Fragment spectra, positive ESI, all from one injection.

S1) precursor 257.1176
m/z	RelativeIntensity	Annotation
81.0702	103	C6H9+
91.0543	999	C7H7+
93.0700	300	C7H9+
95.0856	124	C7H11+
105.0335	973	C7H5O+
107.0855	217	C8H11+
135.1167	411
151.0754	203	C9H11O2+
165.0547	124	C9H9O3+ (C7H8 lost)
257.1175	285	C16H17O3+ precursor
Call: C16H17O3+; most likely C16H16O3 as [M+H]+. No structure assigned. (p = 0.96). Elutes at 309 s.

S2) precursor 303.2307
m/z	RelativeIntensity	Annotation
81.0700	181	C6H9+
93.0699	300	C7H9+
109.1011	235	C8H13+
121.1010	183	C9H13+
123.1167	277	C9H15+
133.1010	182	C10H13+
149.0960	292	C10H13O+
255.2104	314	C19H27+ (CH4O2 lost)
256.2138	182
303.2310	999	C20H31O2+ precursor
Call: Ion formula C20H31O2+; adduct and structure open. (p = 1.00). Elutes at 272 s.

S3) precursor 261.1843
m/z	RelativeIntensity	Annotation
81.0701	114	C6H9+
95.0854	120	C7H11+
107.0855	157	C8H11+
109.0649	185	C7H9O+
123.0804	360	C8H11O+
123.1168	187	C9H15+
215.1437	160	C15H19O+ (C2H6O lost)
215.1791	165	C16H23+ (CH2O2 lost)
243.1745	154	C17H23O+ (H2O lost)
261.1844	999	C17H25O2+ precursor
Call: Ion formula C17H25O2+; adduct and structure open. (p = 1.00). Elutes at 273 s.

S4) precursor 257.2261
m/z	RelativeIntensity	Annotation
81.0700	107	C6H9+
95.0855	201	C7H11+
109.1012	189	C8H13+
135.1167	157	C10H15+
147.1167	127	C11H15+
149.1325	129	C11H17+
161.1325	162	C12H17+ (C7H12 lost)
175.1481	177	C13H19+ (C6H10 lost)
201.1637	154	C15H21+ (C4H8 lost)
257.2261	999	C19H29+ precursor
Call: Ion formula C19H29+; adduct and structure open. (p = 1.00). Elutes at 296 s.

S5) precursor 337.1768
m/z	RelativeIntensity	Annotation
81.0700	9	C6H9+
93.0699	9	C7H9+
95.0855	13	C7H11+
133.1012	9	C10H13+
173.1325	23	C13H17+
241.1953	9	C18H25+ (C2HNaO3 lost)
259.2054	17
272.2084	10
319.2249	11
337.1770	999	C20H26NaO3+ precursor
Call: C20H26NaO3+; most likely C20H26O3 as [M+Na]+. No structure assigned. (p = 0.95). Elutes at 307 s.

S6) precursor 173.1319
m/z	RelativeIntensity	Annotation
67.0546	140	C5H7+
109.1011	170	C8H13+ (C5H4 lost)
122.0193	185
130.0611	242
131.0855	798	C10H11+ (C3H6 lost)
132.0036	74
132.0890	96
145.1012	75	C11H13+ (C2H4 lost)
150.0142	363
173.1324	999	C13H17+ precursor
Call: Ion formula C13H17+; adduct and structure open. (p = 1.00). Elutes at 281 s.
Ranked candidates: 4,6,7-trimethyl-1,2,3,4-tetrahydronaphthalen-1-ol, Cc1cc2c(cc1C)C(O)CCC2C as [M+H-H2O]+: 9%; 2,2,4,7-tetramethyl-1,3-dihydroinden-1-ol, Cc1ccc(C)c2c1CC(C)(C)C2O as [M+H-H2O]+: 4%; 1,1,6-Trimethyl-1,2-dihydronaphthalene, Cc1ccc2c(c1)C=CCC2(C)C as [M+H]+: 3%; other: 84%

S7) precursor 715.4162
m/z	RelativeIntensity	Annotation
137.0596	181
177.0546	65	C10H9O3+
269.1896	63	C19H25O+
311.1991	45
329.2103	92	C21H29O3+
357.2027	37
369.2035	999	C21H30NaO4+
370.2069	206
Call: C42H60NaO8+; most likely C21H30O4 as [2M+Na]+. No structure assigned. Class: Prenol lipids. Another ion of the same compound would help confirm this. (p = 0.92). Elutes at 269 s.

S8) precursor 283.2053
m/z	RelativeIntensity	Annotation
81.0701	161	C6H9+
95.0855	157	C7H11+
109.1012	131	C8H13+
145.1012	432	C11H13+
183.0805	243	C13H11O+
213.1274	612	C15H17O+ (C5H10 lost)
223.1120	108
226.1353	210	C16H18O+•
265.2165	119
283.2049	999	C20H27O+ precursor
Call: Ion formula C20H27O+; adduct and structure open. (p = 1.00). Elutes at 304 s.
Ranked candidates for C20H28O2 [M+H-H2O]+: CC(C)(O)c1ccc2c(c1)CCC1C(C)(C=O)CCCC21C: 12%; dehydroabietic acid, CC(C)c1ccc2c(c1)CCC1C(C)(C(=O)O)CCCC21C: 7%; CC(C)(O)c1ccc2c(c1)CCC1C(C)(C)C(=O)CCC21C: 3%; other: 78%

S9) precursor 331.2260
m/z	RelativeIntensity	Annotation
67.0545	247
81.0700	290	C6H9+
109.1011	376	C8H13+
123.1167	338	C9H15+
173.1173	354
215.1430	290	C15H19O+
253.1947	610	C19H25+ (C2H6O3 lost)
271.2050	999	C19H27O+ (C2H4O2 lost)
272.2084	241
331.2263	969	C21H31O3+ precursor
Call: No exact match. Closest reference: 7-hydroxy-1,4a-dimethyl-9-oxo-7-propan-2-yl-2,3,4,4b,5,6,10,10a-octahydrophenanthrene-1-carboxylic acid, CC(C)C1(O)C=C2C(=O)CC3C(C)(C(=O)O)CCCC3(C)C2CC1 ([M+H-H2O]+ 317.2111), shifted by +14.0157 (+CH2). That gives C21H31O3+. Treat the relationship as a lead only. Elutes at 298 s.

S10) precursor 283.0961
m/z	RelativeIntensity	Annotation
67.0546	40	C5H7+
71.0859	28
81.0701	59	C6H9+
91.0542	184	C7H7+
95.0855	63
109.1013	42
121.1012	28
145.1011	74
192.0416	200	C10H8O4+•
283.0960	999	C17H15O4+ precursor
Call: Ion formula C17H15O4+; adduct and structure open. (p = 0.98). Elutes at 280 s.

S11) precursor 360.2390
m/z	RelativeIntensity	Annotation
109.1011	999	C8H13+
125.0960	862	C8H13O+
133.1011	954	C10H13+
151.1117	842	C10H15O+
155.1066	492	C9H15O2+
169.1223	352	C10H17O2+
173.1172	653	C9H17O3+
189.1120	372	C9H17O4+
215.1277	532	C11H19O4+
325.2006	372	C18H29O5+ (H2O + NH3 lost)
Call: Ion formula C18H34NO6+; adduct and structure open. (p = 0.96). Elutes at 297 s.

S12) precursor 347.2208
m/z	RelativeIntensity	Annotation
67.0546	651	C5H7+
81.0700	838	C6H9+
93.0699	669	C7H9+
95.0855	962	C7H11+
107.0855	741	C8H11+
109.1012	778	C8H13+
121.1011	769	C9H13+
177.0546	748	C10H9O3+
251.1793	682	C19H23+ (C2H8O4 lost)
269.1895	999	C19H25O+ (C2H6O3 lost)
Call: C21H31O4+; most likely C21H30O4 as [M+H]+. No structure assigned. (p = 0.84). Elutes at 293 s.

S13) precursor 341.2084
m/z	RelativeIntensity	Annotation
81.0701	41	C6H9+
95.0855	37
135.1168	45	C10H15+
323.1979	999	C20H28NaO2+ (H2O lost)
324.2013	253
341.2087	517	C20H30NaO3+ precursor
Call: C20H30NaO3+; most likely C20H30O3 as [M+Na]+. No structure assigned. (p = 0.87). Elutes at 310 s.
Ranked candidates for C20H30O3 [M+Na]+: 12-Hydroxyabietic acid, CC(C)C1=CC2=CCC3C(C)(C(=O)O)CCCC3(C)C2CC1O: 6%; (Ent-7alpha)-7-Hydroxy-8(14),15-pimaradien-19-oic acid, C=CC1(C)C=C2C(O)CC3C(C)(C(=O)O)CCCC3(C)C2CC1: 6%; other: 88%

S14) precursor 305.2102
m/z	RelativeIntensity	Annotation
81.0701	247	C6H9+
93.0700	198	C7H9+
95.0855	275	C7H11+
107.0856	228	C8H11+
109.1012	201	C8H13+
121.1012	180	C9H13+
189.1274	266	C13H17O+
203.1432	304	C14H19O+
272.2128	181
305.2101	999	C19H29O3+ precursor
Call: Ion formula C19H29O3+; adduct and structure open. (p = 1.00). Elutes at 305 s.

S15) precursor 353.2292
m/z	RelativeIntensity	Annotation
93.0698	99	C7H9+
107.0854	111	C8H11+
109.1011	101	C8H13+
149.0959	102	C10H13O+
253.1947	230	C19H25+
271.2050	381	C19H27O+ (CH6O4 lost)
272.2083	115
299.1997	198	C20H27O2+ (3 H2O lost)
317.2106	134	C20H29O3+ (2 H2O lost)
353.2300	999	C20H33O5+ precursor
Call: C20H33O5+; most likely C20H32O5 as [M+H]+. No structure assigned. (p = 0.91). Elutes at 289 s.

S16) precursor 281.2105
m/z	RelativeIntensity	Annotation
67.0546	242	C5H7+
71.0858	401	C5H11+
81.0700	218	C6H9+
93.0699	198	C7H9+
95.0855	251	C7H11+
99.0804	304	C6H11O+
109.1012	232	C8H13+
151.1117	448	C10H15O+
263.2002	672	C17H27O2+ (H2O lost)
281.2105	999	C17H29O3+ precursor
Call: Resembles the [M+H-H2O]+ spectrum of FA 18:1;O2 (m/z 297.2424); the precursor differs by -CH4. That gives C17H29O3+. The link is tentative. Elutes at 294 s.

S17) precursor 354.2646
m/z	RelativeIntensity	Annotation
67.0546	446	C5H7+
81.0700	650	C6H9+
93.0699	626	C7H9+
95.0855	647	C7H11+
100.1121	999
107.0855	455	C8H11+
109.1011	440	C8H13+
121.1011	452	C9H13+
154.1226	760	C9H16NO+
172.1331	453
Call: Level 3: related to FA 18:2;O, with +C2H3NO (+57.0215 Da). Likely C20H35NO4, observed as [M+H]+. The scaffold is a hypothesis. Elutes at 294 s.

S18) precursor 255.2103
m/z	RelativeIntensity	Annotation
109.1011	84	C8H13+
131.0855	95	C10H11+
133.1011	62	C10H13+
159.1168	120	C12H15+ (C7H12 lost)
173.1324	284	C13H17+ (C6H10 lost)
185.1324	114	C14H17+ (C5H10 lost)
199.1482	96	C15H19+ (C4H8 lost)
212.1539	86
240.1871	62	C18H24+•
255.2105	999	C19H27+ precursor
Call: Ion formula C19H27+; adduct and structure open. (p = 1.00). Elutes at 292 s.

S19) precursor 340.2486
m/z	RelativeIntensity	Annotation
109.1011	200	C8H13+
137.0596	233
151.1117	355	C10H15O+
171.1165	219	C13H15+
173.1324	999	C13H17+
241.1949	322	C18H25+ (CH9NO4 lost)
259.2052	920	C18H27O+ (CH7NO3 lost)
277.2152	189	C18H29O2+ (CH5NO2 lost)
287.1993	228	C19H27O2+ (2 H2O + NH3 lost)
305.2103	237	C19H29O3+ (H2O + NH3 lost)
Call: C19H34NO4+; most likely C19H30O4 as [M+NH4]+. No structure assigned. (p = 0.95). Elutes at 275 s.

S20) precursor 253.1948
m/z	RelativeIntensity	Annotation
95.0855	148	C7H11+
109.1012	137	C8H13+
129.0699	145	C10H9+
155.0853	454	C12H11+ (C7H14 lost)
171.1168	390	C13H15+ (C6H10 lost)
183.1166	179	C14H15+ (C5H10 lost)
197.1324	611	C15H17+ (C4H8 lost)
198.1357	113
211.1481	479	C16H19+ (C3H6 lost)
253.1951	999	C19H25+ precursor
Call: Ion formula C19H25+; adduct and structure open. May be an in-source fragment. (p = 1.00). Elutes at 279 s.

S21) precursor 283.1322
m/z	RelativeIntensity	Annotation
79.0544	167	C6H7+
91.0542	591	C7H7+
107.0490	350	C7H7O+
121.0647	312
177.0909	999	C11H13O2+
192.0779	460	C11H12O3+•
239.1064	252	C16H15O2+ (C2H4O lost)
250.0985	201	C17H14O2+•
265.1218	627	C18H17O2+ (H2O lost)
283.1324	168	C18H19O3+ precursor
Call: Ion formula C18H19O3+; adduct and structure open. (p = 0.99). Elutes at 275 s.

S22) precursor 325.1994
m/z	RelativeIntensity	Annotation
55.0183	376	C3H3O+
67.0546	387	C5H7+
81.0700	395	C6H9+
95.0855	409	C7H11+
107.0854	425	C8H11+
109.1011	999	C8H13+
125.0960	854	C8H13O+
133.1011	938	C10H13+
151.1117	763	C10H15O+
291.1948	624
Call: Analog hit: FA 18:3;O2 | [M+H-H2O]+ | delta +31.9898 | +O2. That gives C18H29O5+. The link is tentative. Elutes at 297 s.

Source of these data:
Sample origin: Mus musculus
Mass spectrometer: Q Exactive
Preparation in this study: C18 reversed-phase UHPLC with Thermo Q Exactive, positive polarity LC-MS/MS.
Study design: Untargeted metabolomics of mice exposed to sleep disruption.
Treatment: sleep disruption (group not specified)
Strain: C57BL/6N
Method: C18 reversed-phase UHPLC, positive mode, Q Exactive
Data set: ONR MouseStudy
Keywords: Sleep disruption
